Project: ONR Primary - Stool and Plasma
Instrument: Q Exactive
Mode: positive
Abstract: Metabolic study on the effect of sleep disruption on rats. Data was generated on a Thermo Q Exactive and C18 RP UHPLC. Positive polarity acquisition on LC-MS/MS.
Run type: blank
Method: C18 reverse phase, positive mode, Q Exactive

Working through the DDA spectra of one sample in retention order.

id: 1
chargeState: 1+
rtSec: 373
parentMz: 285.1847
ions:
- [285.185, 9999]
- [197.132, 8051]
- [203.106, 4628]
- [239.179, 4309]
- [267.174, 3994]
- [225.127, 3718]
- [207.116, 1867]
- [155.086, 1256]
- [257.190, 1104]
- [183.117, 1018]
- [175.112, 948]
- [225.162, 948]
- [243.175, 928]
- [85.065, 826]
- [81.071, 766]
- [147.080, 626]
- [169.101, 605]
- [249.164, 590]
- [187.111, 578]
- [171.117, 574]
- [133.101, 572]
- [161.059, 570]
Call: Ion formula C19H25O2+; adduct and structure open.
Assigned peaks: 81.071 C6H9+; 85.065 C5H9O+; 133.101 C10H13+; 147.080 C10H11O+; 155.086 C12H11+; 161.059 C10H9O2+; 169.101 C13H13+; 171.117 C13H15+; 175.112 C12H15O+; 183.117 C14H15+; 187.111 C13H15O+ loss of C6H10O; 197.132 C15H17+ loss of C4H8O2; 203.106 C13H15O2+ loss of C6H10; 207.116 C16H15+ loss of C3H10O2; 225.127 C16H17O+ loss of C3H8O; 239.179 C18H23+ loss of CH2O2; 243.175 C17H23O+ loss of C2H2O; 249.164 C19H21+ loss of 2 H2O; 257.190 C18H25O+ loss of CO; 267.174 C19H23O+ loss of H2O; 285.185 C19H25O2+ (precursor)

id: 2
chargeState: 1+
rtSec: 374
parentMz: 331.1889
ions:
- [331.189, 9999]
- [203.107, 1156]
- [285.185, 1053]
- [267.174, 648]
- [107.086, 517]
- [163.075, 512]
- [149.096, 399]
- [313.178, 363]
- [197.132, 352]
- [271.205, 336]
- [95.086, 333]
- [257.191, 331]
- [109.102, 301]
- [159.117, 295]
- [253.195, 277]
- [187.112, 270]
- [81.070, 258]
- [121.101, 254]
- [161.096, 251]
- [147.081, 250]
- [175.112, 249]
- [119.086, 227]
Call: The ion is best explained as C20H27O4+.
Assigned peaks: 81.070 C6H9+; 95.086 C7H11+; 107.086 C8H11+; 109.102 C8H13+; 119.086 C9H11+; 121.101 C9H13+; 147.081 C10H11O+; 149.096 C10H13O+; 159.117 C12H15+; 161.096 C11H13O+; 163.075 C10H11O2+; 175.112 C12H15O+; 187.112 C13H15O+; 197.132 C15H17+; 203.107 C13H15O2+; 253.195 C19H25+ loss of CH2O4; 257.191 C18H25O+ loss of C2H2O3; 267.174 C19H23O+ loss of CH2O2 + H2O; 285.185 C19H25O2+ loss of CH2O2; 331.189 C20H27O4+ (precursor)

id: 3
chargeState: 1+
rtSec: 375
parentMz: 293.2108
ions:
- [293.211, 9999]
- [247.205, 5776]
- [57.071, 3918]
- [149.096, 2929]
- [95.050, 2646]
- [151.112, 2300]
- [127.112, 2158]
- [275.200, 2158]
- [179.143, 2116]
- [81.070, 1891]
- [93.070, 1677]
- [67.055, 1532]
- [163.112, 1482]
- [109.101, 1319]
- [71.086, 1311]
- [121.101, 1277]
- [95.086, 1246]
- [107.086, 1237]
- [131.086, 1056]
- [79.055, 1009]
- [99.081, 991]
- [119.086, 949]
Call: Ion formula C18H29O3+; adduct and structure open.
Assigned peaks: 57.071 C4H9+; 67.055 C5H7+; 71.086 C5H11+; 79.055 C6H7+; 81.070 C6H9+; 93.070 C7H9+; 95.050 C6H7O+; 95.086 C7H11+; 99.081 C6H11O+; 107.086 C8H11+; 109.101 C8H13+; 119.086 C9H11+; 121.101 C9H13+; 127.112 C8H15O+; 131.086 C10H11+; 149.096 C10H13O+; 151.112 C10H15O+; 163.112 C11H15O+; 179.143 C12H19O+; 247.205 C17H27O+ loss of CH2O2; 275.200 C18H27O2+ loss of H2O; 293.211 C18H29O3+ (precursor)

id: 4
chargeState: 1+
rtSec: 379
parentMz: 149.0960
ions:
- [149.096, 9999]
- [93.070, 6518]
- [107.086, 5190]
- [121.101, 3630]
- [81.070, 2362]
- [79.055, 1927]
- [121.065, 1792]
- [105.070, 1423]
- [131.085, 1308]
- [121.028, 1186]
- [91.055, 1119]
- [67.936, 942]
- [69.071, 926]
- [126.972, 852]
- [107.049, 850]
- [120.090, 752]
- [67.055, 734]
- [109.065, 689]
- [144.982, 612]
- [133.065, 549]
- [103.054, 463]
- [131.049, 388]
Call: Ion formula C10H13O+; adduct and structure open.
Assigned peaks: 67.055 C5H7+ loss of C5H6O; 69.071 C5H9+ loss of C5H4O; 79.055 C6H7+ loss of C4H6O; 81.070 C6H9+ loss of C4H4O; 91.055 C7H7+ loss of C3H6O; 93.070 C7H9+ loss of C3H4O; 103.054 C8H7+ loss of C2H6O; 105.070 C8H9+ loss of C2H4O; 107.049 C7H7O+ loss of C3H6; 107.086 C8H11+ loss of C2H2O; 109.065 C7H9O+ loss of C3H4; 121.065 C8H9O+ loss of C2H4; 121.101 C9H13+ loss of CO; 131.085 C10H11+ loss of H2O; 133.065 C9H9O+ loss of CH4; 149.096 C10H13O+ (precursor)

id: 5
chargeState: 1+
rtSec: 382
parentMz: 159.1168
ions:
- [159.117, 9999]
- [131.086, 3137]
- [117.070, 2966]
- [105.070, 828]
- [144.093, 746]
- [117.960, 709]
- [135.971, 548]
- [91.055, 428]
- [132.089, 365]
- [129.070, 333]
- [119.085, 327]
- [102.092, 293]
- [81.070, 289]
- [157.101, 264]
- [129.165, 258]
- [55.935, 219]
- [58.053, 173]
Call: Ion formula C12H15+; adduct and structure open.
Assigned peaks: 81.070 C6H9+ loss of C6H6; 91.055 C7H7+ loss of C5H8; 105.070 C8H9+ loss of C4H6; 117.070 C9H9+ loss of C3H6; 119.085 C9H11+ loss of C3H4; 129.070 C10H9+ loss of C2H6; 131.086 C10H11+ loss of C2H4; 144.093 C11H12+•; 159.117 C12H15+ (precursor)

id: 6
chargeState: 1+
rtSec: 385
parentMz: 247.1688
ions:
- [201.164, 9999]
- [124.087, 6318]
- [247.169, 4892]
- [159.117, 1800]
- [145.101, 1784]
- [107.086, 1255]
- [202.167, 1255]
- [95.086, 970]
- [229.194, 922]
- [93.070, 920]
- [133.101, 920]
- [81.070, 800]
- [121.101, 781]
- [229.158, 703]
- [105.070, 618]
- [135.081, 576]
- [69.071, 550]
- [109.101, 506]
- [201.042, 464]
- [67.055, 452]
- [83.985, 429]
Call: Ion formula C16H23O2+; adduct and structure open.
Assigned peaks: 67.055 C5H7+; 69.071 C5H9+; 81.070 C6H9+; 93.070 C7H9+; 95.086 C7H11+; 105.070 C8H9+; 107.086 C8H11+; 109.101 C8H13+; 121.101 C9H13+; 133.101 C10H13+; 135.081 C9H11O+; 145.101 C11H13+; 159.117 C12H15+ loss of C4H8O2; 201.164 C15H21+ loss of CH2O2; 247.169 C16H23O2+ (precursor)

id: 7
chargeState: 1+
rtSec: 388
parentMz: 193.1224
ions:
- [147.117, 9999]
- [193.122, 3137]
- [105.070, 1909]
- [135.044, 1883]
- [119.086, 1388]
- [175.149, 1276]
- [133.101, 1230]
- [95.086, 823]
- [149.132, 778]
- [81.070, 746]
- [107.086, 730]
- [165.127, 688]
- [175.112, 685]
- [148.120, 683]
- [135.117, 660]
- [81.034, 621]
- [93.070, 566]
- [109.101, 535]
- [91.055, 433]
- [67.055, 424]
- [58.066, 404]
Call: Ion C12H17O2+, likely [M+H]+ of C12H16O2; structure open.
Ranked candidates for C12H16O2 [M+H]+: Senkyunolide A, CCCCC1OC(=O)C2=C1CCC=C2 (0.37); 5-methyl-2-oxatricyclo[6.3.1.04,12]dodec-7-en-3-one, CC1CC=C2CCCC3OC(=O)C1C23 (0.08); CCC1(C)C2OC(=O)C3C=CCCC321 (0.03); something else (0.52)
Assigned peaks: 67.055 C5H7+; 81.034 C5H5O+; 81.070 C6H9+; 91.055 C7H7+; 93.070 C7H9+; 95.086 C7H11+ loss of C5H6O2; 105.070 C8H9+ loss of C4H8O2; 107.086 C8H11+ loss of C4H6O2; 109.101 C8H13+ loss of C4H4O2; 119.086 C9H11+ loss of C3H6O2; 133.101 C10H13+ loss of C2H4O2; 135.044 C8H7O2+ loss of C4H10; 135.117 C10H15+ loss of C2H2O2; 147.117 C11H15+ loss of CH2O2; 149.132 C11H17+ loss of CO2; 165.127 C11H17O+ loss of CO; 175.112 C12H15O+ loss of H2O; 193.122 C12H17O2+ (precursor)

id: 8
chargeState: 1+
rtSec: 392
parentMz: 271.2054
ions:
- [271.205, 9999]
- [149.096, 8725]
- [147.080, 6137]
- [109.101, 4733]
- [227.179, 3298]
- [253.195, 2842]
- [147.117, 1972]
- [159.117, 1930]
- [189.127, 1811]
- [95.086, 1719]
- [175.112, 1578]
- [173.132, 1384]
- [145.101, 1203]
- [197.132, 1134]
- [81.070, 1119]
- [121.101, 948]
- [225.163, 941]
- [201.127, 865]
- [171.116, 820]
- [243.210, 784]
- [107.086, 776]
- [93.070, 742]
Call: Ion formula C19H27O+; adduct and structure open.
Assigned peaks: 81.070 C6H9+; 93.070 C7H9+; 95.086 C7H11+; 107.086 C8H11+; 109.101 C8H13+; 121.101 C9H13+; 145.101 C11H13+; 147.080 C10H11O+; 147.117 C11H15+; 149.096 C10H13O+; 159.117 C12H15+; 171.116 C13H15+; 173.132 C13H17+ loss of C6H10O; 175.112 C12H15O+ loss of C7H12; 189.127 C13H17O+ loss of C6H10; 197.132 C15H17+ loss of C4H10O; 201.127 C14H17O+ loss of C5H10; 225.163 C17H21+ loss of C2H6O; 227.179 C17H23+ loss of C2H4O; 243.210 C18H27+ loss of CO; 253.195 C19H25+ loss of H2O; 271.205 C19H27O+ (precursor)

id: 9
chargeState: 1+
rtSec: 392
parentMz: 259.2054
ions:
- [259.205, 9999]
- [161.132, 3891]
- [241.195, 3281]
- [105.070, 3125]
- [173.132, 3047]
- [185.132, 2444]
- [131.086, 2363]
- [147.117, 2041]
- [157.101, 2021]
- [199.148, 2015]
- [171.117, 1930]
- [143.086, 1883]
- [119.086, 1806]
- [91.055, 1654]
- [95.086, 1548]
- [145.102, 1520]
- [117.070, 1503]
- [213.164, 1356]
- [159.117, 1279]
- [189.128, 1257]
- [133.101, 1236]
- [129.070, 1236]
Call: Ion formula C18H27O+; adduct and structure open. Likely class: Fatty Acyls.
Assigned peaks: 91.055 C7H7+; 95.086 C7H11+; 105.070 C8H9+; 117.070 C9H9+; 119.086 C9H11+; 129.070 C10H9+; 131.086 C10H11+; 133.101 C10H13+; 143.086 C11H11+; 145.102 C11H13+; 147.117 C11H15+; 157.101 C12H13+; 159.117 C12H15+; 161.132 C12H17+ loss of C6H10O; 171.117 C13H15+ loss of C5H12O; 173.132 C13H17+ loss of C5H10O; 185.132 C14H17+ loss of C4H10O; 189.128 C13H17O+ loss of C5H10; 199.148 C15H19+ loss of C3H8O; 213.164 C16H21+ loss of C2H6O; 241.195 C18H25+ loss of H2O; 259.205 C18H27O+ (precursor)

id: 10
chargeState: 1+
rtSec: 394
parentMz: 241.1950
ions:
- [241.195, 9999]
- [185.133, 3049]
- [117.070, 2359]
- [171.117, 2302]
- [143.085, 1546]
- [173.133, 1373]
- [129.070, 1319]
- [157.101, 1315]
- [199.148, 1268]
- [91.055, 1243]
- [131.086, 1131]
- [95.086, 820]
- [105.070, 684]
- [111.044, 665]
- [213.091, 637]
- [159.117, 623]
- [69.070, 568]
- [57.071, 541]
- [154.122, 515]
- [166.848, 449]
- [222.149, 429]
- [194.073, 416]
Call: Ion formula C18H25+; adduct and structure open.
Assigned peaks: 57.071 C4H9+; 69.070 C5H9+; 91.055 C7H7+; 95.086 C7H11+; 105.070 C8H9+; 117.070 C9H9+; 129.070 C10H9+; 131.086 C10H11+; 143.085 C11H11+ loss of C7H14; 157.101 C12H13+ loss of C6H12; 159.117 C12H15+ loss of C6H10; 171.117 C13H15+ loss of C5H10; 173.133 C13H17+ loss of C5H8; 185.133 C14H17+ loss of C4H8; 199.148 C15H19+ loss of C3H6; 241.195 C18H25+ (precursor)

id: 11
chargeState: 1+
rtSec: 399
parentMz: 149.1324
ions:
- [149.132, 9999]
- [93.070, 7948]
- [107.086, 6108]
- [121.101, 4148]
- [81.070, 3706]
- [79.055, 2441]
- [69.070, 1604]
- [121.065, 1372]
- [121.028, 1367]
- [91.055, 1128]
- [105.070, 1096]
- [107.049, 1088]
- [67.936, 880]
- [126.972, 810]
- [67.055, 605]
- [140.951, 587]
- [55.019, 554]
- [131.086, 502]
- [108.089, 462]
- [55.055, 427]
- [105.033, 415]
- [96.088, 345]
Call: Ion formula C11H17+; adduct and structure open.
Assigned peaks: 55.055 C4H7+ loss of C7H10; 67.055 C5H7+ loss of C6H10; 69.070 C5H9+ loss of C6H8; 79.055 C6H7+ loss of C5H10; 81.070 C6H9+ loss of C5H8; 91.055 C7H7+ loss of C4H10; 93.070 C7H9+ loss of C4H8; 105.070 C8H9+ loss of C3H8; 107.086 C8H11+ loss of C3H6; 121.101 C9H13+ loss of C2H4; 149.132 C11H17+ (precursor)

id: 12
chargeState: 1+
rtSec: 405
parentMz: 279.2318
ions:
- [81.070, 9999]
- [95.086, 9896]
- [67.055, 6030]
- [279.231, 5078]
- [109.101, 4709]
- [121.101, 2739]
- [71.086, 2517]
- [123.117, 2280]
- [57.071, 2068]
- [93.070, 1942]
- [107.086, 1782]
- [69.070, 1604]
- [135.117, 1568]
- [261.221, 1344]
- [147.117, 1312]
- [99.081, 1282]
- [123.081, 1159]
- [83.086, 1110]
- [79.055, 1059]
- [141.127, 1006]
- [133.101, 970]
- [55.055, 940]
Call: Ion formula C18H31O2+; adduct and structure open.
Assigned peaks: 55.055 C4H7+; 57.071 C4H9+; 67.055 C5H7+; 69.070 C5H9+; 71.086 C5H11+; 79.055 C6H7+; 81.070 C6H9+; 83.086 C6H11+; 93.070 C7H9+; 95.086 C7H11+; 99.081 C6H11O+; 107.086 C8H11+; 109.101 C8H13+; 121.101 C9H13+; 123.081 C8H11O+; 123.117 C9H15+; 133.101 C10H13+; 135.117 C10H15+; 141.127 C9H17O+; 147.117 C11H15+; 261.221 C18H29O+ loss of H2O; 279.231 C18H31O2+ (precursor)

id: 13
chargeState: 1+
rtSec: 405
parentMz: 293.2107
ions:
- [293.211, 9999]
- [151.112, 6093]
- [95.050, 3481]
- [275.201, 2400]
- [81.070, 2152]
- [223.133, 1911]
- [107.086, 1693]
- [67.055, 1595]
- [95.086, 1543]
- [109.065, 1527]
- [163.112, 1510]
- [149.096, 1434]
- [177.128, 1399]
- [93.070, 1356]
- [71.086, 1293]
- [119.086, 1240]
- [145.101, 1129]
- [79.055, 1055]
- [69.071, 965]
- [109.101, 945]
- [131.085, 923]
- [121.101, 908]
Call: Ion formula C18H29O3+; adduct and structure open.
Assigned peaks: 67.055 C5H7+; 69.071 C5H9+; 71.086 C5H11+; 79.055 C6H7+; 81.070 C6H9+; 93.070 C7H9+; 95.050 C6H7O+; 95.086 C7H11+; 107.086 C8H11+; 109.065 C7H9O+; 109.101 C8H13+; 119.086 C9H11+; 121.101 C9H13+; 131.085 C10H11+; 145.101 C11H13+; 149.096 C10H13O+; 151.112 C10H15O+; 163.112 C11H15O+; 177.128 C12H17O+; 223.133 C13H19O3+ loss of C5H10; 275.201 C18H27O2+ loss of H2O; 293.211 C18H29O3+ (precursor)

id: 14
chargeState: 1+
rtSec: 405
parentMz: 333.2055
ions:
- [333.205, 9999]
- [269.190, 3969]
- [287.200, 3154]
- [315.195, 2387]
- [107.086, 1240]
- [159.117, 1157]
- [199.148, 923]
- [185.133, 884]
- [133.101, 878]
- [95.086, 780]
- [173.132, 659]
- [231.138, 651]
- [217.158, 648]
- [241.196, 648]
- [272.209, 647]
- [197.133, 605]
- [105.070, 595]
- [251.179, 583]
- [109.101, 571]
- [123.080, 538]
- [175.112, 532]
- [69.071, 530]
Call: Ion C20H29O4+, likely [M+H]+ of C20H28O4; structure open.
Assigned peaks: 69.071 C5H9+; 95.086 C7H11+; 105.070 C8H9+; 107.086 C8H11+; 109.101 C8H13+; 123.080 C8H11O+; 133.101 C10H13+; 159.117 C12H15+; 173.132 C13H17+; 175.112 C12H15O+; 185.133 C14H17+; 197.133 C15H17+; 199.148 C15H19+; 231.138 C15H19O2+; 241.196 C18H25+ loss of C2H4O4; 251.179 C19H23+ loss of CH6O4; 269.190 C19H25O+ loss of CH2O2 + H2O; 287.200 C19H27O2+ loss of CH2O2; 315.195 C20H27O3+ loss of H2O; 333.205 C20H29O4+ (precursor)

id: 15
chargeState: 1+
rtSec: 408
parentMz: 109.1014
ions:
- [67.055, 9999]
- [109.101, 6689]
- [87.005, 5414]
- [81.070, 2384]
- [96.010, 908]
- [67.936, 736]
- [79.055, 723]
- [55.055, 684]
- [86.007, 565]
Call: Ion formula C8H13+; adduct and structure open.
Assigned peaks: 55.055 C4H7+ loss of C4H6; 67.055 C5H7+ loss of C3H6; 79.055 C6H7+ loss of C2H6; 81.070 C6H9+ loss of C2H4; 109.101 C8H13+ (precursor)

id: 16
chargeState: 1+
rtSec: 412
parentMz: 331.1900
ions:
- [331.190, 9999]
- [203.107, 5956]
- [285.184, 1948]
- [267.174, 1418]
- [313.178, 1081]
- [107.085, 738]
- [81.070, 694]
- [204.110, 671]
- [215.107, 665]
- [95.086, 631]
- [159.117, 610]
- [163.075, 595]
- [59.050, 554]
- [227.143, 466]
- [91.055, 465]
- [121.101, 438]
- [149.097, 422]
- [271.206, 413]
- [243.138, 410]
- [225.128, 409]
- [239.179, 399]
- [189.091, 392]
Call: Ion C20H27O4+, likely [M+H]+ of C20H26O4; structure open.
Ranked candidates for C20H26O4 [M+H]+: 15-Hydroxy-7-oxodehydroabietic acid, CC(C)(O)c1ccc2c(c1)C(=O)CC1C(C)(C(=O)O)CCCC21C (0.30); C=C1C(=O)C23CCC4C(C)(C(=O)O)CCCC4(C)C2=CCC1(O)C3 (0.06); CC(C(=O)O)c1ccc2c(c1)CCC1C(C)(C(=O)O)CCCC21C (0.05); something else (0.59)
Assigned peaks: 59.050 C3H7O+; 81.070 C6H9+; 91.055 C7H7+; 95.086 C7H11+; 107.085 C8H11+; 121.101 C9H13+; 149.097 C10H13O+; 159.117 C12H15+; 163.075 C10H11O2+; 189.091 C12H13O2+; 203.107 C13H15O2+; 215.107 C14H15O2+; 225.128 C16H17O+; 227.143 C16H19O+; 239.179 C18H23+ loss of C2H4O4; 243.138 C16H19O2+ loss of C4H8O2; 331.190 C20H27O4+ (precursor)

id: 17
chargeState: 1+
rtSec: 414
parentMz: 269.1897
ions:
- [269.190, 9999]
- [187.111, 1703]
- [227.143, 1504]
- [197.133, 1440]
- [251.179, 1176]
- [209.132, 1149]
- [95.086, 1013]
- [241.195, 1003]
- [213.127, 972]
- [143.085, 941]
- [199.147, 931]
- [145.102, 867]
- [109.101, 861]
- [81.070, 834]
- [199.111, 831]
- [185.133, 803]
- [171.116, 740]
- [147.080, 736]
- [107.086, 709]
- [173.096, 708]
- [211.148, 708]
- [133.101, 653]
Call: Ion formula C19H25O+; adduct and structure open.
Assigned peaks: 81.070 C6H9+; 95.086 C7H11+; 107.086 C8H11+; 109.101 C8H13+; 133.101 C10H13+; 143.085 C11H11+; 145.102 C11H13+; 147.080 C10H11O+; 171.116 C13H15+ loss of C6H10O; 173.096 C12H13O+ loss of C7H12; 185.133 C14H17+ loss of C5H8O; 187.111 C13H15O+ loss of C6H10; 197.133 C15H17+ loss of C4H8O; 199.147 C15H19+ loss of C4H6O; 209.132 C16H17+ loss of C3H8O; 211.148 C16H19+ loss of C3H6O; 213.127 C15H17O+ loss of C4H8; 227.143 C16H19O+ loss of C3H6; 241.195 C18H25+ loss of CO; 251.179 C19H23+ loss of H2O; 269.190 C19H25O+ (precursor)

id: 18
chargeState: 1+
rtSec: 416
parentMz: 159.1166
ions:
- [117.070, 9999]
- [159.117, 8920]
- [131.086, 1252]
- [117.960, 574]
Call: Ion formula C12H15+; adduct and structure open.
Assigned peaks: 117.070 C9H9+ loss of C3H6; 131.086 C10H11+ loss of C2H4; 159.117 C12H15+ (precursor)

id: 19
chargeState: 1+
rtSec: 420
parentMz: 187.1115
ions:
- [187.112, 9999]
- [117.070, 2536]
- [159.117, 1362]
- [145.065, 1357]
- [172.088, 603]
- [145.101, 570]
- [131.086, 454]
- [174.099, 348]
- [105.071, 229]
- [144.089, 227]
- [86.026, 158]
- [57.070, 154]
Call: Ion formula C13H15O+; adduct and structure open.
Assigned peaks: 57.070 C4H9+; 105.071 C8H9+ loss of C5H6O; 117.070 C9H9+ loss of C4H6O; 131.086 C10H11+ loss of C3H4O; 145.065 C10H9O+ loss of C3H6; 145.101 C11H13+ loss of C2H2O; 159.117 C12H15+ loss of CO; 172.088 C12H12O+•; 187.112 C13H15O+ (precursor)

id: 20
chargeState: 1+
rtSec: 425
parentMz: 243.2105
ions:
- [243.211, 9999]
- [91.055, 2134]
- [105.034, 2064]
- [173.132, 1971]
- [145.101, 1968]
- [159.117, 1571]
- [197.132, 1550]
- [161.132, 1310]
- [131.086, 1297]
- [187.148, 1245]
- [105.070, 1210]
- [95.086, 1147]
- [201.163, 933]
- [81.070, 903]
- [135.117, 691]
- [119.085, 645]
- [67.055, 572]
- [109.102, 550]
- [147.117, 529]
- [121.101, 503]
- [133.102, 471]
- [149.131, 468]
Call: Ion formula C18H27+; adduct and structure open.
Assigned peaks: 67.055 C5H7+; 81.070 C6H9+; 91.055 C7H7+; 95.086 C7H11+; 105.070 C8H9+; 109.102 C8H13+; 119.085 C9H11+; 121.101 C9H13+; 131.086 C10H11+; 133.102 C10H13+; 135.117 C10H15+; 145.101 C11H13+ loss of C7H14; 147.117 C11H15+ loss of C7H12; 159.117 C12H15+ loss of C6H12; 161.132 C12H17+ loss of C6H10; 173.132 C13H17+ loss of C5H10; 187.148 C14H19+ loss of C4H8; 201.163 C15H21+ loss of C3H6; 243.211 C18H27+ (precursor)

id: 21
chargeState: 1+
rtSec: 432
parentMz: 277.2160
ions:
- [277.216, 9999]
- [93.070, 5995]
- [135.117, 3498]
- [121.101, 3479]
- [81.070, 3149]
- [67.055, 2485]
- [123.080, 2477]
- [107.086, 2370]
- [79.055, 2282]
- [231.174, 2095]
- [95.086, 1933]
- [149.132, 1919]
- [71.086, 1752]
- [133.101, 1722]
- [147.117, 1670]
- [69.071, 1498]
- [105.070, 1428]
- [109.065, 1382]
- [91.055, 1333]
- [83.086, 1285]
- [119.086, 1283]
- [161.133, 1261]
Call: Ion formula C18H29O2+; adduct and structure open.
Assigned peaks: 67.055 C5H7+; 69.071 C5H9+; 71.086 C5H11+; 79.055 C6H7+; 81.070 C6H9+; 83.086 C6H11+; 91.055 C7H7+; 93.070 C7H9+; 95.086 C7H11+; 105.070 C8H9+; 107.086 C8H11+; 109.065 C7H9O+; 119.086 C9H11+; 121.101 C9H13+; 123.080 C8H11O+; 133.101 C10H13+; 135.117 C10H15+; 147.117 C11H15+; 149.132 C11H17+; 161.133 C12H17+; 231.174 C16H23O+ loss of C2H6O; 277.216 C18H29O2+ (precursor)

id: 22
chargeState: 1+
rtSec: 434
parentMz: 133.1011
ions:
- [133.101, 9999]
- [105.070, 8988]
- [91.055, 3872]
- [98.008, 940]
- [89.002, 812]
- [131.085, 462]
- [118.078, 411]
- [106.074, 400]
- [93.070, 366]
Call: Ion formula C10H13+; adduct and structure open.
Assigned peaks: 91.055 C7H7+ loss of C3H6; 93.070 C7H9+ loss of C3H4; 105.070 C8H9+ loss of C2H4; 133.101 C10H13+ (precursor)

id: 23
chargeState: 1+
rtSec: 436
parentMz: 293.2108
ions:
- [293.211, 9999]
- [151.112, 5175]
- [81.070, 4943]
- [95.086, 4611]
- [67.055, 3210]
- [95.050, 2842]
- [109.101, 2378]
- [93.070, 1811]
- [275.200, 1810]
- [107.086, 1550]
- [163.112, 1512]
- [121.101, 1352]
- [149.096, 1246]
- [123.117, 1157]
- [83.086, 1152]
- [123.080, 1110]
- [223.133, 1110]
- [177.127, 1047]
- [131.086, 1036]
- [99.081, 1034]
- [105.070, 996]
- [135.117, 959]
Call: Ion formula C18H29O3+; adduct and structure open.
Assigned peaks: 67.055 C5H7+; 81.070 C6H9+; 83.086 C6H11+; 93.070 C7H9+; 95.050 C6H7O+; 95.086 C7H11+; 99.081 C6H11O+; 105.070 C8H9+; 107.086 C8H11+; 109.101 C8H13+; 121.101 C9H13+; 123.080 C8H11O+; 123.117 C9H15+; 131.086 C10H11+; 135.117 C10H15+; 149.096 C10H13O+; 151.112 C10H15O+; 163.112 C11H15O+; 177.127 C12H17O+; 223.133 C13H19O3+ loss of C5H10; 293.211 C18H29O3+ (precursor)

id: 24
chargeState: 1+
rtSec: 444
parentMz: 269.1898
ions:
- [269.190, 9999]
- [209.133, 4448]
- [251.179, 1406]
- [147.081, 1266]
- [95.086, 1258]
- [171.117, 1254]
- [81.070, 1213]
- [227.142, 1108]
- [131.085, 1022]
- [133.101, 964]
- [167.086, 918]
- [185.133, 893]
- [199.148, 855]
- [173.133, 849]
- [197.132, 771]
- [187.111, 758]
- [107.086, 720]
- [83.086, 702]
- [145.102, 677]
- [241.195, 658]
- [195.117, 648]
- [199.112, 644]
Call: Ion formula C19H25O+; adduct and structure open.
Assigned peaks: 81.070 C6H9+; 83.086 C6H11+; 95.086 C7H11+; 107.086 C8H11+; 131.085 C10H11+; 133.101 C10H13+; 145.102 C11H13+; 147.081 C10H11O+; 167.086 C13H11+; 171.117 C13H15+ loss of C6H10O; 173.133 C13H17+ loss of C6H8O; 185.133 C14H17+ loss of C5H8O; 195.117 C15H15+ loss of C4H10O; 197.132 C15H17+ loss of C4H8O; 199.112 C14H15O+ loss of C5H10; 199.148 C15H19+ loss of C4H6O; 209.133 C16H17+ loss of C3H8O; 241.195 C18H25+ loss of CO; 269.190 C19H25O+ (precursor)

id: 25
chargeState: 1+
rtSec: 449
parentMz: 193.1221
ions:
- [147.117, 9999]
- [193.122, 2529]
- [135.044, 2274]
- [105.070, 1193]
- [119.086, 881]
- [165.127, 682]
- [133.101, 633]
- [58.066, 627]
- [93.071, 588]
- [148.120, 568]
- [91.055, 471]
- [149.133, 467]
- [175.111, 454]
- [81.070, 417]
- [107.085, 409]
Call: Ion formula C12H17O2+; adduct and structure open.
Assigned peaks: 81.070 C6H9+; 91.055 C7H7+; 93.071 C7H9+; 105.070 C8H9+ loss of C4H8O2; 107.085 C8H11+ loss of C4H6O2; 119.086 C9H11+ loss of C3H6O2; 133.101 C10H13+ loss of C2H4O2; 135.044 C8H7O2+ loss of C4H10; 147.117 C11H15+ loss of CH2O2; 149.133 C11H17+ loss of CO2; 165.127 C11H17O+ loss of CO; 175.111 C12H15O+ loss of H2O; 193.122 C12H17O2+ (precursor)
